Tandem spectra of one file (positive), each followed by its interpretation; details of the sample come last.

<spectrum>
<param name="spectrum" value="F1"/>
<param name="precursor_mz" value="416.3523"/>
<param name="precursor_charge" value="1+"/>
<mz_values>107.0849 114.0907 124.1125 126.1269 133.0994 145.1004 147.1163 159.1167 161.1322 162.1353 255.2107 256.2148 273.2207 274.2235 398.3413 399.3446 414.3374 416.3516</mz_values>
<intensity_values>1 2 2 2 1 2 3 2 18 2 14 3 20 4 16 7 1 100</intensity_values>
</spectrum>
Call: [M+H]+, C27H45NO2, CC1CCC2(NC1)OC1CC3C4CCC5CC(O)CCC5(C)C4CCC3(C)C1C2C, Tomatidine [level 2]. Compound class: Lipids and lipid-like molecules > Steroids and steroid derivatives. RT 4.5 min.
Peaks: 107.0849 C8H11+; 114.0907 C6H12NO+; 124.1125 C8H14N+; 126.1269 C8H16N+; 145.1004 C11H13+; 147.1163 C11H15+; 159.1167 C12H15+; 161.1322 C12H17+; 255.2107 C19H27+; 273.2207 C19H29O+; 398.3413 C27H44NO+ (loss of H2O); 416.3516 precursor

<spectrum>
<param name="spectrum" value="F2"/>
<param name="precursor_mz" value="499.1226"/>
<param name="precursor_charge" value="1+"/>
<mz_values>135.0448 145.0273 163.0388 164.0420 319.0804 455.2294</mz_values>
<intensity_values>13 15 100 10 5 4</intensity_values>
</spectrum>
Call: Putatively Isochlorogenic acid A (C25H24O12, [M+H-H2O]+): O=C(C=Cc1ccc(O)c(O)c1)OC1CC(O)(C(=O)O)CC(OC(=O)C=Cc2ccc(O)c(O)c2)C1O Alternative with the same formula: Cynarin (O=C(C=Cc1ccc(O)c(O)c1)OC1CC(OC(=O)C=Cc2ccc(O)c(O)c2)(C(=O)O)CC(O)C1O). Belongs to Organic oxygen compounds > Organooxygen compounds. RT 4.6 min.
Peaks: 135.0448 C8H7O2+; 145.0273 C9H5O2+; 163.0388 C9H7O3+; 319.0804 C16H15O7+

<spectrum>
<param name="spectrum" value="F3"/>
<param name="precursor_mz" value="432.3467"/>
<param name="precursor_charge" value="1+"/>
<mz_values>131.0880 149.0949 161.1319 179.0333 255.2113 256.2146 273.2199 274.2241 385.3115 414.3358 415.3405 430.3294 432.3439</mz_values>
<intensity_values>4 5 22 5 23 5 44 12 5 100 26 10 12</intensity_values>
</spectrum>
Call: C27H46NO3+; most likely C27H45NO3 as [M+H]+. No structure assigned. Likely class: Steroids and steroid derivatives. Confidence 0.98. RT 4.1 min.
Peaks: 161.1319 C12H17+; 255.2113 C19H27+; 414.3358 C27H44NO2+ (loss of H2O); 432.3439 precursor
Candidates for C27H45NO3 [M+H]+, with the chance of each: CC1CNC2(OC3CC4C5CCC6CC(O)CCC6(C)C5CCC4(C)C3C2C)C(O)C1: 9%; CC1CNC2C(C)C3C(CC4C5CCC6CC(O)CCC6(C)C5CCC43C)OC2(O)C1: 4%; CC1CNC2(CC1O)OC1CC3C4CCC5CC(O)CCC5(C)C4CCC3(C)C1C2C: 4%; not listed: 83%

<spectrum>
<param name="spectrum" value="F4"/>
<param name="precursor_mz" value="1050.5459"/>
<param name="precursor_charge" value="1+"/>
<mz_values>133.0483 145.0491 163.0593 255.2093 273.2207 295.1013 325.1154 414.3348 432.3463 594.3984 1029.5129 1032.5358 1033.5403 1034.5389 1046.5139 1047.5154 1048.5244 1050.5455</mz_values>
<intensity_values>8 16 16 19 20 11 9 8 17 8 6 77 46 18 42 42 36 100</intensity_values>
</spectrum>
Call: C50H84NO22+; most likely C50H83NO22 as [M+H]+. No structure assigned. Likely class: Steroids and steroid derivatives. Confidence 0.93. RT 4.1 min.
Peaks: 145.0491 C6H9O4+; 163.0593 C6H11O5+; 273.2207 C19H29O+; 295.1013 C11H19O9+; 325.1154 C15H19NO7+•; 414.3348 C27H44NO2+; 432.3463 C27H46NO3+; 594.3984 C33H56NO8+; 1032.5358 C50H82NO21+ (loss of H2O); 1033.5403 C50H83NO21+•; 1050.5455 precursor
Candidates for C50H83NO22 [M+H]+, with the chance of each: Lycoperoside H, CC1CNC2C(C)C3C(CC4C5CCC6CC(OC7OC(CO)C(OC8OC(CO)C(O)C(OC9OCC(O)C(O)C9O)C8OC8OC(CO)C(O)C(O)C8O)C(O)C7O)CCC6(C)C5CCC43C)OC2(O)C1: 18%; CC1CNC2(OC3CC4C5CCC6CC(OC7OC(CO)C(OC8OC(CO)C(O)C(OC9OCC(O)C(O)C9O)C8OC8OC(CO)C(O)C(O)C8O)C(O)C7O)CCC6(C)C5CCC4(C)C3C2C)C(O)C1 (in silico): 15%; not listed: 67%

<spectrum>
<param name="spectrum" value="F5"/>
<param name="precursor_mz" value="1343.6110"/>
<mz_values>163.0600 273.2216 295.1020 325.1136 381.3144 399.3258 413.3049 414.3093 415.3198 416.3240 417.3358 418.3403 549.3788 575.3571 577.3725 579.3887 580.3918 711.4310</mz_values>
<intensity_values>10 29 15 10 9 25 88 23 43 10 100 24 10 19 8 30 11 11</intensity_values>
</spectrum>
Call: Not annotated. RT 4.4 min.

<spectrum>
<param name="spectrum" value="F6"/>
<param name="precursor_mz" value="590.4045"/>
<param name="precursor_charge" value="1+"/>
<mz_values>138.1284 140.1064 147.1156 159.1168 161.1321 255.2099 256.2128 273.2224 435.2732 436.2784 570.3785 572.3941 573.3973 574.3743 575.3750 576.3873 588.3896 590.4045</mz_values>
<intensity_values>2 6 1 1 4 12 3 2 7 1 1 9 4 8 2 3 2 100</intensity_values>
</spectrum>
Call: Ion formula probably C34H56NO7+. Confidence 0.78. RT 4.3 min.
Peaks: 138.1284 C9H16N+; 140.1064 C8H14NO+; 159.1168 C12H15+; 161.1321 C12H17+; 255.2099 C19H27+; 435.2732 C25H39O6+; 572.3941 C34H54NO6+ (loss of H2O); 574.3743 C33H52NO7+ (loss of CH4); 576.3873 C33H54NO7+ (loss of CH2); 590.4045 precursor

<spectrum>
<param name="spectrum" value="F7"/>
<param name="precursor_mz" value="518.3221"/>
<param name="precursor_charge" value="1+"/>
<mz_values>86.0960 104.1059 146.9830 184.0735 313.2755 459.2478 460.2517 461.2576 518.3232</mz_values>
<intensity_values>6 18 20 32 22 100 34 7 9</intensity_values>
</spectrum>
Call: Lipid LPC 16:0 (C24H50NO7P, [M+Na]+); chains and positions are not fixed. Confidence 0.96. RT 7.0 min.
Peaks: 86.0960 C5H12N+; 104.1059 C5H14NO+; 313.2755 C22H35N+•; 459.2478 C21H41NaO7P+ (loss of C3H9N); 518.3232 precursor

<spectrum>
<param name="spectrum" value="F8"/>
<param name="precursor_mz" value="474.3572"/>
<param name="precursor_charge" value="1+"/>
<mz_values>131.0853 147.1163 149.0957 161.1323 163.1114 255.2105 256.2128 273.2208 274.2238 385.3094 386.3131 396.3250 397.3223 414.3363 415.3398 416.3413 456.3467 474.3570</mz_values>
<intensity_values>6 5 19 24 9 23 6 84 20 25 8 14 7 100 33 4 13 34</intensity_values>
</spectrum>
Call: The ion is C29H48NO4+. Likely class: Steroids and steroid derivatives. Confidence 0.99. RT 4.3 min.
Peaks: 131.0853 C10H11+; 147.1163 C11H15+; 149.0957 C10H13O+; 161.1323 C12H17+; 163.1114 C11H15O+; 255.2105 C19H27+; 273.2208 C19H29O+; 385.3094 C26H41O2+ (loss of C3H7NO2); 396.3250 C27H42NO+ (loss of C2H6O3); 414.3363 C27H44NO2+ (loss of C2H4O2); 456.3467 C29H46NO3+ (loss of H2O); 474.3570 precursor

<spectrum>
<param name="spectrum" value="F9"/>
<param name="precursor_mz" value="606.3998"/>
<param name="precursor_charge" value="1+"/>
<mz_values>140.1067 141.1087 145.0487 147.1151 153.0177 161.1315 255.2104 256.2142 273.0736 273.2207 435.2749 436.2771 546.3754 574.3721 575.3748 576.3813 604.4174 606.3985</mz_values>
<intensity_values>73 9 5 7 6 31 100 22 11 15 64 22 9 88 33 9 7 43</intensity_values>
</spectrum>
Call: C34H56NO8+; most likely C34H55NO8 as [M+H]+. No structure assigned. Likely class: Steroids and steroid derivatives. Confidence 0.95. RT 4.7 min.
Peaks: 140.1067 C8H14NO+; 145.0487 C6H9O4+; 153.0177 C7H5O4+; 161.1315 C12H17+; 255.2104 C19H27+; 273.2207 C19H29O+; 435.2749 C25H39O6+; 574.3721 C33H52NO7+ (loss of CH4O); 606.3985 precursor

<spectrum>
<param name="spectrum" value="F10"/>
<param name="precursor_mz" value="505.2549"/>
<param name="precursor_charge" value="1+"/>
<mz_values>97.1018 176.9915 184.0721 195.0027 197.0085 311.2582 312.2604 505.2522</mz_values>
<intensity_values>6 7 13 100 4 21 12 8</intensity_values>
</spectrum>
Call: C22H43NaO9P+; most likely C22H43O9P as [M+Na]+. No structure assigned. Likely class: Glycerophospholipids. Confidence 0.96. RT 6.8 min.
Peaks: 97.1018 C7H13+; 176.9915 C3H7NaO5P+; 184.0721 C9H12O4+•; 195.0027 C3H9NaO6P+; 311.2582 C19H35O3+; 505.2522 precursor

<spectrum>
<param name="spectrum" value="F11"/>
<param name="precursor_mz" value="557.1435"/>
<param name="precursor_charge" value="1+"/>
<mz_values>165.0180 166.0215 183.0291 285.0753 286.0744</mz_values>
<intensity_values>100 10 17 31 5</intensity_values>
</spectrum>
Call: The ion is C31H25O10+. Confidence 0.95. RT 6.1 min.
Peaks: 165.0180 C8H5O4+; 183.0291 C8H7O5+; 285.0753 C16H13O5+

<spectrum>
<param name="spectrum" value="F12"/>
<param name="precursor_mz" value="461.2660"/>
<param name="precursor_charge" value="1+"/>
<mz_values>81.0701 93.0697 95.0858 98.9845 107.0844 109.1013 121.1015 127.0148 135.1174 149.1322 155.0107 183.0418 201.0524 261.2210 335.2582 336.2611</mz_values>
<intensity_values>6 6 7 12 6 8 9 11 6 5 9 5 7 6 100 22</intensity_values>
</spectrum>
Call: C23H42O7P+; most likely C23H41O7P as [M+H]+. No structure assigned. Likely class: Glycerophospholipids. Confidence 1.00. RT 7.0 min.
Peaks: 81.0701 C6H9+; 93.0697 C7H9+; 95.0858 C7H11+; 98.9845 H4O4P+; 107.0844 C8H11+; 109.1013 C8H13+; 121.1015 C9H13+; 127.0148 C2H8O4P+; 135.1174 C10H15+; 149.1322 C11H17+; 155.0107 C3H8O5P+; 183.0418 C5H12O5P+; 201.0524 C5H14O6P+; 261.2210 C18H29O+; 335.2582 C21H35O3+
Candidates for C23H41O7P [M+H]+, with the chance of each: CCC=CCC=CCC=CCCCCCCCC(=O)OCC(O)COP(=O)(O)OCC: 44%; CCC=CCC=CCC=CCCCCCCCC(=O)OC(CO)COP(=O)(O)OCC (in silico): 4%; not listed: 52%

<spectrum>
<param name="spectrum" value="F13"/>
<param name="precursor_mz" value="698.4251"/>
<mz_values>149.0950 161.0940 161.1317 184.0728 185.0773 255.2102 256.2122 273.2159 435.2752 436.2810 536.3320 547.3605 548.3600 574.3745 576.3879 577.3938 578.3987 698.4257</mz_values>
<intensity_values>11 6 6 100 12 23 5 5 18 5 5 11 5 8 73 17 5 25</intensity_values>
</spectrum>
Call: Unknown. RT 5.0 min.

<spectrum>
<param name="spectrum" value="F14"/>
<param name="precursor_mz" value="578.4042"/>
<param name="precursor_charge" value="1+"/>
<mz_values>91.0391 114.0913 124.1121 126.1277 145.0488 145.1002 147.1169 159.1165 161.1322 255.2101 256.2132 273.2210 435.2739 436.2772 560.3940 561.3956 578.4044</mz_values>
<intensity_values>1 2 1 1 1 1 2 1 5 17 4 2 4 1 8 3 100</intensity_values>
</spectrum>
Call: The ion is C33H56NO7+. Likely class: Steroids and steroid derivatives. Confidence 1.00. RT 4.2 min.
Peaks: 91.0391 C3H7O3+; 114.0913 C6H12NO+; 124.1121 C8H14N+; 126.1277 C8H16N+; 145.0488 C6H9O4+; 145.1002 C11H13+; 147.1169 C11H15+; 159.1165 C12H15+; 161.1322 C12H17+; 255.2101 C19H27+; 273.2210 C19H29O+; 435.2739 C25H39O6+; 560.3940 C33H54NO6+ (loss of H2O); 578.4044 precursor

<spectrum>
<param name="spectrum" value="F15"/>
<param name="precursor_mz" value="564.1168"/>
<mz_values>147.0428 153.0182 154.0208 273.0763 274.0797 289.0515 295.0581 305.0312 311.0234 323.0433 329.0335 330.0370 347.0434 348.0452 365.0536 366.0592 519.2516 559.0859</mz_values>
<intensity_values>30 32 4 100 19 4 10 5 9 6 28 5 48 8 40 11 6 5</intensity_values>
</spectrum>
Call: Unassigned. RT 4.8 min.

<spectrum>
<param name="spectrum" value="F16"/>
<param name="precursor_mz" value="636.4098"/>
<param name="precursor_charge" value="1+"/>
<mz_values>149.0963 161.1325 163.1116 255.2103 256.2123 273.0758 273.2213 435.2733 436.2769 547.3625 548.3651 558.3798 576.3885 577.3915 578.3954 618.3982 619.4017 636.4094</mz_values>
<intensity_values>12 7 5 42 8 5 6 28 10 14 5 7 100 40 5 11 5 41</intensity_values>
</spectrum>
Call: C35H58NO9+; most likely C35H57NO9 as [M+H]+. No structure assigned. Likely class: Steroids and steroid derivatives. Confidence 0.95. RT 4.3 min.
Peaks: 149.0963 C10H13O+; 161.1325 C12H17+; 163.1116 C11H15O+; 255.2103 C19H27+; 273.0758 C15H13O5+; 273.2213 C19H29O+; 435.2733 C25H39O6+; 547.3625 C32H51O7+ (loss of C3H7NO2); 558.3798 C33H52NO6+ (loss of C2H6O3); 576.3885 C33H54NO7+ (loss of C2H4O2); 618.3982 C35H56NO8+ (loss of H2O); 636.4094 precursor
Candidates for C35H57NO9 [M+H]+, with the chance of each: CC(=O)OC1CC(C)CNC12OC1CC3C4CCC5CC(OC6OC(CO)C(O)C(O)C6O)CCC5(C)C4CCC3(C)C1C2C (in silico): 19%; not listed: 81%

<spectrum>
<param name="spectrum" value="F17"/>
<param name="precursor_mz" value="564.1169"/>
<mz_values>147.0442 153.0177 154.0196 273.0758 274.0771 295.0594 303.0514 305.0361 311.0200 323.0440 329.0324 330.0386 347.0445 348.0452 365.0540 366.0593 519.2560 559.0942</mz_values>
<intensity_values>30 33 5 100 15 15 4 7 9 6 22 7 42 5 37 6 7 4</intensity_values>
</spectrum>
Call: No annotation. RT 4.8 min.

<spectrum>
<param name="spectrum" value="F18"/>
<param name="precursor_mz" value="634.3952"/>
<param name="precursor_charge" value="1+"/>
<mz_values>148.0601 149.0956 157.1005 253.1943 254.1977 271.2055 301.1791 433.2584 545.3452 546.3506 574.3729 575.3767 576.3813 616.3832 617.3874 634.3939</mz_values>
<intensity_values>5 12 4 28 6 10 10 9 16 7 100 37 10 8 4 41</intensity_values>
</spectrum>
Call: C35H56NO9+; most likely C35H55NO9 as [M+H]+. No structure assigned. Confidence 0.97. RT 4.4 min.
Peaks: 148.0601 C5H10NO4+; 149.0956 C10H13O+; 157.1005 C12H13+; 253.1943 C19H25+; 271.2055 C19H27O+; 301.1791 C19H25O3+; 433.2584 C25H37O6+; 545.3452 C32H49O7+ (loss of C3H7NO2); 574.3729 C33H52NO7+ (loss of C2H4O2); 616.3832 C35H54NO8+ (loss of H2O); 634.3939 precursor
Candidates for C35H55NO9 [M+H]+, with the chance of each: CC(=O)OC1CC(C)CNC12OC1CC3C4CC=C5CC(OC6OC(CO)C(O)C(O)C6O)CCC5(C)C4CCC3(C)C1C2C (in silico): 19%; not listed: 81%

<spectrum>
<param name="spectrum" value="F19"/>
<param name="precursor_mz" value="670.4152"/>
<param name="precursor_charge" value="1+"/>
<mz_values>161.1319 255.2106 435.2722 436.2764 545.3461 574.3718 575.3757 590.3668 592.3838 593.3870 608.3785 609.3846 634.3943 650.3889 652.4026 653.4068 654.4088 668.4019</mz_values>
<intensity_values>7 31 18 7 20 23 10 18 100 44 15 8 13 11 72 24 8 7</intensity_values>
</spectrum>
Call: Ion formula probably C35H60NO11+. This ion alone may not settle the call. Confidence 0.73. RT 4.1 min.
Peaks: 161.1319 C12H17+; 255.2106 C19H27+; 435.2722 C25H39O6+; 545.3461 C32H49O7+; 574.3718 C33H52NO7+ (loss of C2H8O4); 590.3668 C33H52NO8+ (loss of C2H8O3); 592.3838 C33H54NO8+ (loss of C2H6O3); 608.3785 C33H54NO9+ (loss of C2H6O2); 634.3943 C35H56NO9+ (loss of 2 H2O); 652.4026 C35H58NO10+ (loss of H2O)

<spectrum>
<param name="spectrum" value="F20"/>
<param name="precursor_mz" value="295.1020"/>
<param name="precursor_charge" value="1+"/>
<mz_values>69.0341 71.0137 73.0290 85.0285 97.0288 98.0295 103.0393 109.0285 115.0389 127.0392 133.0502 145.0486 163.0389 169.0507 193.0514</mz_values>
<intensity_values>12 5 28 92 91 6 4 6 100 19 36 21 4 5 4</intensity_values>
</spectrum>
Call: The ion is C11H19O9+. Confidence 1.00. RT 4.5 min.
Peaks: 69.0341 C4H5O+; 71.0137 C3H3O2+; 73.0290 C3H5O2+; 85.0285 C4H5O2+; 97.0288 C5H5O2+; 103.0393 C4H7O3+; 109.0285 C6H5O2+; 115.0389 C5H7O3+; 127.0392 C6H7O3+; 133.0502 C5H9O4+; 145.0486 C6H9O4+; 163.0389 C9H7O3+

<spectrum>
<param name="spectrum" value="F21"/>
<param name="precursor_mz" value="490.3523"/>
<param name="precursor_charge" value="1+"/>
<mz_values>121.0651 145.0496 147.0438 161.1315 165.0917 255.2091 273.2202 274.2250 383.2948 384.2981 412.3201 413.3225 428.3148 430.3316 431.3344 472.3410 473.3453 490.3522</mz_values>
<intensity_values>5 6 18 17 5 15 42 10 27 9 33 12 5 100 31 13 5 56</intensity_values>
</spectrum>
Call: The ion is C29H48NO5+. Likely class: Steroids and steroid derivatives. Confidence 1.00. RT 4.2 min.
Peaks: 121.0651 C8H9O+; 145.0496 C6H9O4+; 147.0438 C9H7O2+; 161.1315 C12H17+; 165.0917 C10H13O2+; 273.2202 C19H29O+; 383.2948 C26H39O2+; 412.3201 C27H42NO2+ (loss of C2H6O3); 428.3148 C27H42NO3+ (loss of C2H6O2); 430.3316 C27H44NO3+ (loss of C2H4O2); 472.3410 C29H46NO4+ (loss of H2O); 490.3522 precursor

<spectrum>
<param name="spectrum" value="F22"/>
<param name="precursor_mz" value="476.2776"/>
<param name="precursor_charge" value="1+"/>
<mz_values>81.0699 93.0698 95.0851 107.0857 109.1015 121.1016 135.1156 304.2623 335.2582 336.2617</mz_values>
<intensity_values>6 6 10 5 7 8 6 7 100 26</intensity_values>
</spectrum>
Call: lysophosphatidylethanolamine; LPE 18:3; C23H42NO7P; [M+H]+. RT 6.3 min.
Peaks: 81.0699 C6H9+; 93.0698 C7H9+; 95.0851 C7H11+; 107.0857 C8H11+; 109.1015 C8H13+; 121.1016 C9H13+; 304.2623 C20H34NO+; 335.2582 C21H35O3+

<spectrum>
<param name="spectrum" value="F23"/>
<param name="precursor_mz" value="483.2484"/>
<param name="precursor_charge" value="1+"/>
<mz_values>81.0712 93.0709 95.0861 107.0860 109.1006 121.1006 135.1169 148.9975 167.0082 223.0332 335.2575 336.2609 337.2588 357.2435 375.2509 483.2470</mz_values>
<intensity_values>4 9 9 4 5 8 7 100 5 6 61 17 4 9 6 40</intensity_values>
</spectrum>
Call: C23H41NaO7P+; most likely C23H41O7P as [M+Na]+. No structure assigned. Likely class: Glycerophospholipids. Confidence 0.99. RT 7.0 min.
Peaks: 95.0861 C7H11+; 107.0860 C8H11+; 109.1006 C8H13+; 121.1006 C9H13+; 135.1169 C10H15+; 148.9975 C2H7NaO4P+; 167.0082 C2H9NaO5P+; 223.0332 C5H13NaO6P+; 335.2575 C21H35O3+; 375.2509 C21H36NaO4+; 483.2470 precursor
Candidates for C23H41O7P [M+Na]+, with the chance of each: CCC=CCC=CCC=CCCCCCCCC(=O)OCC(O)COP(=O)(O)OCC: 43%; CCC=CCC=CCC=CCCCCCCCC(=O)OC(CO)COP(=O)(O)OCC (in silico): 3%; not listed: 54%

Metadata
Source given for the study: food metagenome
MS platform: maXis
This injection: extract: ethanol; material: tomato; method: C18 reversed-phase UHPLC, maXis Impact, positive mode; time: Day 1
Study: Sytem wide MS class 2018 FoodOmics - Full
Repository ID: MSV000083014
